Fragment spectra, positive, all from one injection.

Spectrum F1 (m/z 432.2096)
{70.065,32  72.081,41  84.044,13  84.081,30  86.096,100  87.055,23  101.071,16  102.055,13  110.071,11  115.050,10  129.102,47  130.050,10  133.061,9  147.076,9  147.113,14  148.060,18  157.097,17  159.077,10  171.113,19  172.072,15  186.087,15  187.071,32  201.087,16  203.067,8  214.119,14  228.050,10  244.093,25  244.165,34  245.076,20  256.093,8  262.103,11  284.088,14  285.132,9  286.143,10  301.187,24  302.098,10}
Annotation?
Ion C17H30N5O8+, likely [M+H]+ of C17H29N5O8; structure open. Likely class: Polypeptides. (p = 0.94). RT 1.8 min.
Peak assignments: m/z 70.065 C4H8N+; m/z 72.081 C4H10N+; m/z 84.044 C4H6NO+; m/z 84.081 C5H10N+; m/z 86.096 C5H12N+; m/z 87.055 C3H7N2O+; m/z 101.071 C4H9N2O+; m/z 102.055 C4H8NO2+; m/z 110.071 C5H8N3+; m/z 115.050 C4H7N2O2+; m/z 129.102 C6H13N2O+; m/z 130.050 C5H8NO3+; m/z 133.061 C4H9N2O3+; m/z 147.076 C5H11N2O3+; m/z 147.113 C6H15N2O2+; m/z 148.060 C5H10NO4+; m/z 157.097 C7H13N2O2+; m/z 159.077 C6H11N2O3+; m/z 171.113 C8H15N2O2+; m/z 172.072 C6H10N3O3+; m/z 186.087 C7H12N3O3+; m/z 187.071 C7H11N2O4+; m/z 201.087 C8H13N2O4+; m/z 203.067 C7H11N2O5+; m/z 214.119 C9H16N3O3+; m/z 228.050 C9H10NO6+; m/z 244.093 C9H14N3O5+; m/z 244.165 C11H22N3O3+; m/z 245.076 C9H13N2O6+; m/z 256.093 C10H14N3O5+; m/z 262.103 C9H16N3O6+; m/z 284.088 C11H14N3O6+; m/z 301.187 C13H25N4O4+; m/z 302.098 C11H16N3O7+
Possible structures for C17H29N5O8 [M+H]+ (probability): CCC(C)C(N)C(=O)NCC(=O)NC(CC(N)=O)C(=O)NC(CCC(=O)O)C(=O)O (in silico): 0.10; not listed: 0.90

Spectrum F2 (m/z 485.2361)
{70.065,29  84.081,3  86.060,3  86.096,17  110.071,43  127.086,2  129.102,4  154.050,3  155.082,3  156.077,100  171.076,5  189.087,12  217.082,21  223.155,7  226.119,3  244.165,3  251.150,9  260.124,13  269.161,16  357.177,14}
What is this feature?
Ion C20H33N6O8+, likely [M+H]+ of C20H32N6O8; structure open. Likely class: Polypeptides. (p = 0.95). RT 1.8 min.
Peak assignments: m/z 70.065 C4H8N+; m/z 86.096 C5H12N+; m/z 110.071 C5H8N3+; m/z 156.077 C6H10N3O2+; m/z 171.076 C7H11N2O3+; m/z 189.087 C7H13N2O4+; m/z 217.082 C8H13N2O5+; m/z 223.155 C11H19N4O+; m/z 251.150 C12H19N4O2+; m/z 260.124 C10H18N3O5+; m/z 269.161 C12H21N4O3+; m/z 357.177 C15H25N4O6+
Possible structures for C20H32N6O8 [M+H]+ (probability): CC(C)CC(NC(=O)C(CCC(=O)O)NC(=O)C(N)CO)C(=O)NC(Cc1cnc[nH]1)C(=O)O (in silico): 0.09; CCC(C)C(NC(=O)C(CCC(=O)O)NC(=O)C(N)CO)C(=O)NC(Cc1cnc[nH]1)C(=O)O (in silico): 0.08; not listed: 0.83

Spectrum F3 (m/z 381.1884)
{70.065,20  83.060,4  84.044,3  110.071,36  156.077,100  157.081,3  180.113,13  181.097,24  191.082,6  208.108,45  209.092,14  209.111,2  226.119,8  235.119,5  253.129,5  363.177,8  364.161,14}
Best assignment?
Ion C16H25N6O5+, likely [M+H]+ of C16H24N6O5; structure open. Likely class: Polypeptides. (p = 1.00). RT 1.8 min.
Peak assignments: m/z 70.065 C4H8N+; m/z 110.071 C5H8N3+; m/z 156.077 C6H10N3O2+; m/z 180.113 C9H14N3O+; m/z 181.097 C9H13N2O2+; m/z 191.082 C10H11N2O2+; m/z 208.108 C10H14N3O2+; m/z 209.092 C10H13N2O3+; m/z 226.119 C10H16N3O3+; m/z 235.119 C11H15N4O2+; m/z 253.129 C11H17N4O3+; m/z 363.177 C16H23N6O4+; m/z 364.161 C16H22N5O5+
Possible structures for C16H24N6O5 [M+H]+ (probability): NC(=O)CCC(N)C(=O)N1CCCC1C(=O)NC(Cc1cnc[nH]1)C(=O)O: 0.48; not listed: 0.52

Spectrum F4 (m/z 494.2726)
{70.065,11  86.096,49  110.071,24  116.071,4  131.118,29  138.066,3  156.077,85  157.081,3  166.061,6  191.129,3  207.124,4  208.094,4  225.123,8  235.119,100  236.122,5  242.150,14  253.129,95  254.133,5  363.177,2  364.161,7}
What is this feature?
Ion C22H36N7O6+, likely [M+H]+ of C22H35N7O6; structure open. Likely class: Polypeptides. (p = 0.98). RT 1.8 min.
Peak assignments: m/z 70.065 C4H8N+; m/z 86.096 C5H12N+; m/z 110.071 C5H8N3+; m/z 116.071 C5H10NO2+; m/z 131.118 C6H15N2O+; m/z 156.077 C6H10N3O2+; m/z 166.061 C7H8N3O2+; m/z 207.124 C10H15N4O+; m/z 225.123 C11H17N2O3+; m/z 235.119 C11H15N4O2+; m/z 242.150 C11H20N3O3+; m/z 253.129 C11H17N4O3+; m/z 364.161 C16H22N5O5+
Possible structures for C22H35N7O6 [M+H]+ (probability): CC(C)CC(N)C(=O)NC(CCC(N)=O)C(=O)N1CCCC1C(=O)NC(Cc1cnc[nH]1)C(=O)O (in silico): 0.08; CCC(C)C(N)C(=O)NC(CCC(N)=O)C(=O)N1CCCC1C(=O)NC(Cc1cnc[nH]1)C(=O)O (in silico): 0.05; not listed: 0.87

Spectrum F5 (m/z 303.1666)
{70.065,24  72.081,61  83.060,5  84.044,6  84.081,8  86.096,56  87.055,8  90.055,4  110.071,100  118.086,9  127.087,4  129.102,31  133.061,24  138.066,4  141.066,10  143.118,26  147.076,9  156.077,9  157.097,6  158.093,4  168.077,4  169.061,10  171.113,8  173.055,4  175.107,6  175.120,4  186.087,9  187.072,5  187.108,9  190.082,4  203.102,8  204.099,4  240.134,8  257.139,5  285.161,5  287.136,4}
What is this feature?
Ion C12H23N4O5+, likely [M+H]+ of C12H22N4O5; structure open. (p = 0.95). RT 1.8 min.
Peak assignments: m/z 70.065 C4H8N+; m/z 72.081 C4H10N+; m/z 83.060 C4H7N2+; m/z 84.044 C4H6NO+; m/z 84.081 C5H10N+; m/z 86.096 C5H12N+; m/z 87.055 C3H7N2O+; m/z 90.055 C3H8NO2+; m/z 110.071 C5H8N3+; m/z 118.086 C5H12NO2+; m/z 129.102 C6H13N2O+; m/z 133.061 C4H9N2O3+; m/z 141.066 C6H9N2O2+; m/z 143.118 C7H15N2O+; m/z 147.076 C5H11N2O3+; m/z 156.077 C6H10N3O2+; m/z 157.097 C7H13N2O2+; m/z 158.093 C6H12N3O2+; m/z 168.077 C7H10N3O2+; m/z 169.061 C7H9N2O3+; m/z 171.113 C8H15N2O2+; m/z 186.087 C7H12N3O3+; m/z 187.072 C7H11N2O4+; m/z 187.108 C8H15N2O3+; m/z 203.102 C8H15N2O4+; m/z 240.134 C11H18N3O3+; m/z 287.136 C11H19N4O5+

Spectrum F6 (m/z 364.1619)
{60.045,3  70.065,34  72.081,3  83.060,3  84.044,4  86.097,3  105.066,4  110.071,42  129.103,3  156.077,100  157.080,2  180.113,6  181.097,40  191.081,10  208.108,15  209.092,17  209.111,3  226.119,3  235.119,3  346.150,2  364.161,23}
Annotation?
Ion C16H22N5O5+, likely [M+H]+ of C16H21N5O5; structure open. Likely class: Polypeptides. (p = 0.88). RT 1.9 min.
Peak assignments: m/z 70.065 C4H8N+; m/z 110.071 C5H8N3+; m/z 156.077 C6H10N3O2+; m/z 180.113 C9H14N3O+; m/z 181.097 C9H13N2O2+; m/z 191.081 C10H11N2O2+; m/z 208.108 C10H14N3O2+; m/z 209.092 C10H13N2O3+; m/z 364.161 C16H22N5O5+ (precursor)
Possible structures (probability): O=C1CCC(C(=O)N2CCCC2C(=O)NC(Cc2cnc[nH]2)C(=O)O)N1 as [M+H]+ (in silico): 0.17; NC(CCC(=O)O)C(=O)N1CCCC1C(=O)NC(Cc1cnc[nH]1)C(=O)O as [M+H-H2O]+: 0.08; O=C1CCC(C(=O)NC(CC2C=NC=N2)C(=O)N2CCCC2C(=O)O)N1 as [M+H]+: 0.03; not listed: 0.72

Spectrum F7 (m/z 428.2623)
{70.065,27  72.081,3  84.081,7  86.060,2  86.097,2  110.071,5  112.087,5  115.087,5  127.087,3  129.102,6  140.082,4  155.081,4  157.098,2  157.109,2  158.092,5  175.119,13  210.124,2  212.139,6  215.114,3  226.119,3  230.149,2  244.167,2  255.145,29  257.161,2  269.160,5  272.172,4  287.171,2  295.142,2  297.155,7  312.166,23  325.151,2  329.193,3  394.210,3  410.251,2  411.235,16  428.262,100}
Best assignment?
Ion C18H34N7O5+, likely [M+H]+ of C18H33N7O5; structure open. (p = 0.96). RT 1.9 min.
Peak assignments: m/z 70.065 C4H8N+; m/z 72.081 C4H10N+; m/z 84.081 C5H10N+; m/z 86.060 C4H8NO+; m/z 86.097 C5H12N+; m/z 110.071 C5H8N3+; m/z 112.087 C5H10N3+; m/z 115.087 C5H11N2O+; m/z 127.087 C6H11N2O+; m/z 129.102 C6H13N2O+; m/z 140.082 C6H10N3O+; m/z 155.081 C7H11N2O2+; m/z 157.109 C6H13N4O+; m/z 158.092 C6H12N3O2+; m/z 175.119 C6H15N4O2+; m/z 210.124 C10H16N3O2+; m/z 212.139 C10H18N3O2+; m/z 215.114 C8H15N4O3+; m/z 226.119 C10H16N3O3+; m/z 230.149 C10H20N3O3+; m/z 255.145 C11H19N4O3+; m/z 257.161 C11H21N4O3+; m/z 269.160 C12H21N4O3+; m/z 272.172 C11H22N5O3+; m/z 287.171 C12H23N4O4+; m/z 297.155 C13H21N4O4+; m/z 312.166 C13H22N5O4+; m/z 325.151 C14H21N4O5+; m/z 329.193 C13H25N6O4+; m/z 410.251 C18H32N7O4+; m/z 411.235 C18H31N6O5+; m/z 428.262 C18H34N7O5+ (precursor)

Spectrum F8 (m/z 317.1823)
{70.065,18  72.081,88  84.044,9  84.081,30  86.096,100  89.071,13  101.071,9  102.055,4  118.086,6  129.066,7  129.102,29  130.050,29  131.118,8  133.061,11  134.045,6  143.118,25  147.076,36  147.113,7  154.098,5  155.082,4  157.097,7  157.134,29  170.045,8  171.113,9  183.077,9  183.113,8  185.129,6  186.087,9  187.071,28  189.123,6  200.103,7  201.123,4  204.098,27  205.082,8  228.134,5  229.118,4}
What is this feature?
Ion C13H25N4O5+, likely [M+H]+ of C13H24N4O5; structure open. (p = 0.95). RT 1.9 min.
Peak assignments: m/z 70.065 C4H8N+; m/z 72.081 C4H10N+; m/z 84.044 C4H6NO+; m/z 84.081 C5H10N+; m/z 86.096 C5H12N+; m/z 89.071 C3H9N2O+; m/z 101.071 C4H9N2O+; m/z 118.086 C5H12NO2+; m/z 129.066 C5H9N2O2+; m/z 129.102 C6H13N2O+; m/z 130.050 C5H8NO3+; m/z 131.118 C6H15N2O+; m/z 133.061 C4H9N2O3+; m/z 134.045 C4H8NO4+; m/z 143.118 C7H15N2O+; m/z 147.076 C5H11N2O3+; m/z 147.113 C6H15N2O2+; m/z 154.098 C7H12N3O+; m/z 155.082 C7H11N2O2+; m/z 157.097 C7H13N2O2+; m/z 157.134 C8H17N2O+; m/z 170.045 C7H8NO4+; m/z 171.113 C8H15N2O2+; m/z 183.077 C8H11N2O3+; m/z 183.113 C9H15N2O2+; m/z 185.129 C9H17N2O2+; m/z 186.087 C7H12N3O3+; m/z 187.071 C7H11N2O4+; m/z 189.123 C8H17N2O3+; m/z 200.103 C8H14N3O3+; m/z 201.123 C9H17N2O3+; m/z 204.098 C7H14N3O4+; m/z 205.082 C7H13N2O5+; m/z 228.134 C10H18N3O3+; m/z 229.118 C10H17N2O4+

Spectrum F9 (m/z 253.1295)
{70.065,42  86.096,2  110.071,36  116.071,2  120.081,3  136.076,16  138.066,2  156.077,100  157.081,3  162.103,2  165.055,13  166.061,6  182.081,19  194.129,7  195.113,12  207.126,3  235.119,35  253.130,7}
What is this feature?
The ion is C11H17N4O3+. Likely class: Carboxylic acids and derivatives. (p = 1.00) May be an in-source fragment of F4. RT 1.9 min.
Peak assignments: m/z 70.065 C4H8N+; m/z 110.071 C5H8N3+; m/z 136.076 C8H10NO+; m/z 156.077 C6H10N3O2+; m/z 165.055 C9H9O3+; m/z 166.061 C7H8N3O2+; m/z 182.081 C9H12NO3+; m/z 194.129 C10H16N3O+; m/z 195.113 C10H15N2O2+; m/z 235.119 C11H15N4O2+; m/z 253.130 C11H17N4O3+ (precursor)

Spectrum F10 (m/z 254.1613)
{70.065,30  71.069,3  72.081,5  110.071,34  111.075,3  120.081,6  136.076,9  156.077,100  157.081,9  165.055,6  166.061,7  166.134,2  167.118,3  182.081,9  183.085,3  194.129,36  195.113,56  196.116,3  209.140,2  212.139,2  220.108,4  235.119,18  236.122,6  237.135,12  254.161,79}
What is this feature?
The ion is C11H20N5O2+. (p = 0.96). RT 1.9 min.
Peak assignments: m/z 70.065 C4H8N+; m/z 72.081 C4H10N+; m/z 110.071 C5H8N3+; m/z 120.081 C8H10N+; m/z 136.076 C8H10NO+; m/z 156.077 C6H10N3O2+; m/z 166.061 C7H8N3O2+; m/z 194.129 C10H16N3O+; m/z 195.113 C10H15N2O2+; m/z 237.135 C11H17N4O2+; m/z 254.161 C11H20N5O2+ (precursor)
Possible structures for C11H19N5O2 [M+H]+ (probability): Verpacamide A, NC(N)=NCCCC1NC(=O)C2CCCN2C1=O: 0.23; not listed: 0.77

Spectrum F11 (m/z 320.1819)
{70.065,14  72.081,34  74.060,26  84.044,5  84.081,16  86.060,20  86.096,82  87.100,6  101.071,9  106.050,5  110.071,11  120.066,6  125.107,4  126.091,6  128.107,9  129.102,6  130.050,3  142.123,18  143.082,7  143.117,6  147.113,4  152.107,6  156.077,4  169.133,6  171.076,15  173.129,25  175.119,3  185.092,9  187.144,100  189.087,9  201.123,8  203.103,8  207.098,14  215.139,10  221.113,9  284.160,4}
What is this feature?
Ion C13H26N3O6+, likely [M+H]+ of C13H25N3O6; structure open. (p = 0.98). RT 1.9 min.
Peak assignments: m/z 70.065 C4H8N+; m/z 72.081 C4H10N+; m/z 74.060 C3H8NO+; m/z 84.044 C4H6NO+; m/z 84.081 C5H10N+; m/z 86.060 C4H8NO+; m/z 86.096 C5H12N+; m/z 101.071 C4H9N2O+; m/z 106.050 C3H8NO3+; m/z 110.071 C5H8N3+; m/z 120.066 C4H10NO3+; m/z 126.091 C7H12NO+; m/z 128.107 C7H14NO+; m/z 129.102 C6H13N2O+; m/z 142.123 C8H16NO+; m/z 143.082 C6H11N2O2+; m/z 143.117 C7H15N2O+; m/z 152.107 C9H14NO+; m/z 156.077 C6H10N3O2+; m/z 169.133 C9H17N2O+; m/z 171.076 C7H11N2O3+; m/z 173.129 C8H17N2O2+; m/z 185.092 C8H13N2O3+; m/z 187.144 C9H19N2O2+; m/z 189.087 C7H13N2O4+; m/z 201.123 C9H17N2O3+; m/z 203.103 C8H15N2O4+; m/z 207.098 C7H15N2O5+; m/z 215.139 C10H19N2O3+; m/z 221.113 C8H17N2O5+; m/z 284.160 C13H22N3O4+
Possible structures for C13H25N3O6 [M+H]+ (probability): Leu-Thr-Ser, CC(C)CC(N)C(=O)NC(C(=O)NC(CO)C(=O)O)C(C)O: 0.12; not listed: 0.88

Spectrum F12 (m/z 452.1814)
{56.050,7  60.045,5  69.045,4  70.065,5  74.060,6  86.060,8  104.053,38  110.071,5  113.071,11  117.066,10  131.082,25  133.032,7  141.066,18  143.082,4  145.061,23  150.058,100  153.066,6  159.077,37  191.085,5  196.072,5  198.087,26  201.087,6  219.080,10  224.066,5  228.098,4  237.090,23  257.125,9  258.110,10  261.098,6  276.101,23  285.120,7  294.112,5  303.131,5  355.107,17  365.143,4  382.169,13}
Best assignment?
Ion C16H30N5O8S+, likely [M+H]+ of C16H29N5O8S; structure open. Likely class: Polypeptides. (p = 0.99). RT 1.9 min.
Peak assignments: m/z 56.050 C3H6N+; m/z 60.045 C2H6NO+; m/z 69.045 C3H5N2+; m/z 70.065 C4H8N+; m/z 74.060 C3H8NO+; m/z 86.060 C4H8NO+; m/z 104.053 C4H10NS+; m/z 110.071 C5H8N3+; m/z 113.071 C5H9N2O+; m/z 117.066 C4H9N2O2+; m/z 131.082 C5H11N2O2+; m/z 133.032 C5H9O2S+; m/z 141.066 C6H9N2O2+; m/z 143.082 C6H11N2O2+; m/z 145.061 C5H9N2O3+; m/z 150.058 C5H12NO2S+; m/z 153.066 C7H9N2O2+; m/z 159.077 C6H11N2O3+; m/z 196.072 C8H10N3O3+; m/z 198.087 C8H12N3O3+; m/z 201.087 C8H13N2O4+; m/z 224.066 C9H10N3O4+; m/z 257.125 C10H17N4O4+; m/z 276.101 C10H18N3O4S+; m/z 285.120 C11H17N4O5+; m/z 294.112 C10H20N3O5S+; m/z 303.131 C11H19N4O6+; m/z 355.107 C14H19N4O5S+

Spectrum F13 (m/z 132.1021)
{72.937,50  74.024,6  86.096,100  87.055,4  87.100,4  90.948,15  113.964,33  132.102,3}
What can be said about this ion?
The ion is C6H14NO2+. Likely class: Carboxylic acids and derivatives. Possibly formed in the source. (p = 1.00). RT 1.9 min.
Peak assignments: m/z 74.024 C2H4NO2+; m/z 86.096 C5H12N+; m/z 132.102 C6H14NO2+ (precursor)

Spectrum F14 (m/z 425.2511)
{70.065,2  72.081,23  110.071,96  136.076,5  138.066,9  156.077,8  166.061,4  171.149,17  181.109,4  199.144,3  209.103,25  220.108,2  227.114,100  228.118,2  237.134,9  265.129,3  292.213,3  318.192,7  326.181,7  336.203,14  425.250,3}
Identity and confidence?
Ion C19H33N6O5+, likely [M+H]+ of C19H32N6O5; structure open. (p = 0.99). RT 1.9 min.
Peak assignments: m/z 72.081 C4H10N+; m/z 110.071 C5H8N3+; m/z 136.076 C8H10NO+; m/z 138.066 C6H8N3O+; m/z 156.077 C6H10N3O2+; m/z 171.149 C9H19N2O+; m/z 209.103 C9H13N4O2+; m/z 227.114 C9H15N4O3+; m/z 237.134 C11H17N4O2+; m/z 318.192 C16H24N5O2+; m/z 326.181 C14H24N5O4+; m/z 336.203 C16H26N5O3+; m/z 425.250 C19H33N6O5+ (precursor)
Possible structures for C19H32N6O5 [M+H]+ (probability): CC(NC(=O)C(Cc1cnc[nH]1)NC(=O)C(NC(=O)C(N)C(C)C)C(C)C)C(=O)O (in silico): 0.22; not listed: 0.78

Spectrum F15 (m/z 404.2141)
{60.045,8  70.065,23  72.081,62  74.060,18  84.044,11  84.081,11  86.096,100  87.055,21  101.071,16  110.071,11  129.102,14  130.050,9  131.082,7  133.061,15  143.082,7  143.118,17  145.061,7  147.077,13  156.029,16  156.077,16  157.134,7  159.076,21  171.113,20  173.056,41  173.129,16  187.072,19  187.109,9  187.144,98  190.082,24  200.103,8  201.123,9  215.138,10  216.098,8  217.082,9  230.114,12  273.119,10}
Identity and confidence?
Ion C16H30N5O7+, likely [M+H]+ of C16H29N5O7; structure open. Likely class: Polypeptides. (p = 0.98). RT 1.9 min.
Peak assignments: m/z 60.045 C2H6NO+; m/z 70.065 C4H8N+; m/z 72.081 C4H10N+; m/z 74.060 C3H8NO+; m/z 84.044 C4H6NO+; m/z 84.081 C5H10N+; m/z 86.096 C5H12N+; m/z 87.055 C3H7N2O+; m/z 101.071 C4H9N2O+; m/z 110.071 C5H8N3+; m/z 129.102 C6H13N2O+; m/z 130.050 C5H8NO3+; m/z 131.082 C5H11N2O2+; m/z 133.061 C4H9N2O3+; m/z 143.082 C6H11N2O2+; m/z 143.118 C7H15N2O+; m/z 145.061 C5H9N2O3+; m/z 147.077 C5H11N2O3+; m/z 156.029 C6H6NO4+; m/z 156.077 C6H10N3O2+; m/z 157.134 C8H17N2O+; m/z 159.076 C6H11N2O3+; m/z 171.113 C8H15N2O2+; m/z 173.056 C6H9N2O4+; m/z 173.129 C8H17N2O2+; m/z 187.072 C7H11N2O4+; m/z 187.109 C8H15N2O3+; m/z 187.144 C9H19N2O2+; m/z 190.082 C6H12N3O4+; m/z 200.103 C8H14N3O3+; m/z 201.123 C9H17N2O3+; m/z 215.138 C10H19N2O3+; m/z 216.098 C8H14N3O4+; m/z 217.082 C8H13N2O5+; m/z 230.114 C9H16N3O4+; m/z 273.119 C10H17N4O5+

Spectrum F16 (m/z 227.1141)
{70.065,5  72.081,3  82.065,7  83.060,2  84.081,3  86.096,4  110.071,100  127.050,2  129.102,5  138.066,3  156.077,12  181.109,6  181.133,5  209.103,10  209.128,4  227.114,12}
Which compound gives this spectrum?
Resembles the [M+H]+ spectrum of Histidinyl-Leucine (CC(C)CC(NC(=O)C(N)Cc1c[nH]cn1)C(=O)O, m/z 269.1608); the precursor differs by -C3H6. Ion C9H15N4O3+, neutral C9H14N4O3. The scaffold is a hypothesis. Co-elutes with F14, which gives this ion as a fragment: possibly formed in the source. RT 2.0 min.
Peak assignments: m/z 70.065 C4H8N+; m/z 72.081 C4H10N+; m/z 83.060 C4H7N2+; m/z 84.081 C5H10N+; m/z 86.096 C5H12N+; m/z 110.071 C5H8N3+; m/z 129.102 C6H13N2O+; m/z 138.066 C6H8N3O+; m/z 156.077 C6H10N3O2+; m/z 181.109 C8H13N4O+; m/z 209.103 C9H13N4O2+; m/z 227.114 C9H15N4O3+ (precursor)

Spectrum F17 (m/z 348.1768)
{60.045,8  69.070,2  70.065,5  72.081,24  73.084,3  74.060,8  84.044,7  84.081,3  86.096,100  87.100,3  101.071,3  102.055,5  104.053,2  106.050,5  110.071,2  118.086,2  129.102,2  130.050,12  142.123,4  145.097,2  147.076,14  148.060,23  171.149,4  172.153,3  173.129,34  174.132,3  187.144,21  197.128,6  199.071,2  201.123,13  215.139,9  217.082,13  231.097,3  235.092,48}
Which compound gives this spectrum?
Ion C14H26N3O7+, likely [M+H]+ of C14H25N3O7; structure open. (p = 0.96). RT 2.0 min.
Peak assignments: m/z 60.045 C2H6NO+; m/z 70.065 C4H8N+; m/z 72.081 C4H10N+; m/z 74.060 C3H8NO+; m/z 84.044 C4H6NO+; m/z 86.096 C5H12N+; m/z 102.055 C4H8NO2+; m/z 106.050 C3H8NO3+; m/z 130.050 C5H8NO3+; m/z 147.076 C5H11N2O3+; m/z 148.060 C5H10NO4+; m/z 171.149 C9H19N2O+; m/z 173.129 C8H17N2O2+; m/z 187.144 C9H19N2O2+; m/z 197.128 C10H17N2O2+; m/z 201.123 C9H17N2O3+; m/z 215.139 C10H19N2O3+; m/z 217.082 C8H13N2O5+; m/z 235.092 C8H15N2O6+
Possible structures for C14H25N3O7 [M+H]+ (probability): Leu-Ser-Glu, CC(C)CC(N)C(=O)NC(CO)C(=O)NC(CCC(=O)O)C(=O)O: 0.14; not listed: 0.86

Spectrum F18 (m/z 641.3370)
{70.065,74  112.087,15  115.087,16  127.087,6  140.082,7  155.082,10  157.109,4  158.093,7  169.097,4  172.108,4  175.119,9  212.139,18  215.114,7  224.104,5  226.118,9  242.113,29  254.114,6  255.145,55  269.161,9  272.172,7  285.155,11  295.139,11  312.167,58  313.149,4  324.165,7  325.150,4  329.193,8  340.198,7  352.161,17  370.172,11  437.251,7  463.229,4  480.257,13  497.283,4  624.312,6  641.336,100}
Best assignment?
Ion C26H45N10O9+, likely [M+H]+ of C26H44N10O9; structure open. Likely class: Polypeptides. (p = 0.90). RT 2.0 min.
Peak assignments: m/z 70.065 C4H8N+; m/z 112.087 C5H10N3+; m/z 115.087 C5H11N2O+; m/z 127.087 C6H11N2O+; m/z 140.082 C6H10N3O+; m/z 155.082 C7H11N2O2+; m/z 157.109 C6H13N4O+; m/z 158.093 C6H12N3O2+; m/z 169.097 C8H13N2O2+; m/z 172.108 C7H14N3O2+; m/z 175.119 C6H15N4O2+; m/z 212.139 C10H18N3O2+; m/z 215.114 C8H15N4O3+; m/z 224.104 C10H14N3O3+; m/z 226.118 C10H16N3O3+; m/z 242.113 C10H16N3O4+; m/z 254.114 C11H16N3O4+; m/z 255.145 C11H19N4O3+; m/z 269.161 C12H21N4O3+; m/z 272.172 C11H22N5O3+; m/z 324.165 C13H26NO8+; m/z 329.193 C13H25N6O4+; m/z 340.198 C15H26N5O4+; m/z 370.172 C15H24N5O6+; m/z 480.257 C21H34N7O6+; m/z 497.283 C21H37N8O6+; m/z 624.312 C26H42N9O9+; m/z 641.336 C26H45N10O9+ (precursor)

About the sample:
Study organism: Mammalia
Mass spectrometer: Q Exactive
Study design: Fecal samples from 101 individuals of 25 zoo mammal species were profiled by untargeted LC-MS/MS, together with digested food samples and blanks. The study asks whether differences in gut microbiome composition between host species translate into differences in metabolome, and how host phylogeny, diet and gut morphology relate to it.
Method: LC-MS/MS, Q Exactive, DDA
Material: in vitro digested food
Extract: 50% methanol
Dataset: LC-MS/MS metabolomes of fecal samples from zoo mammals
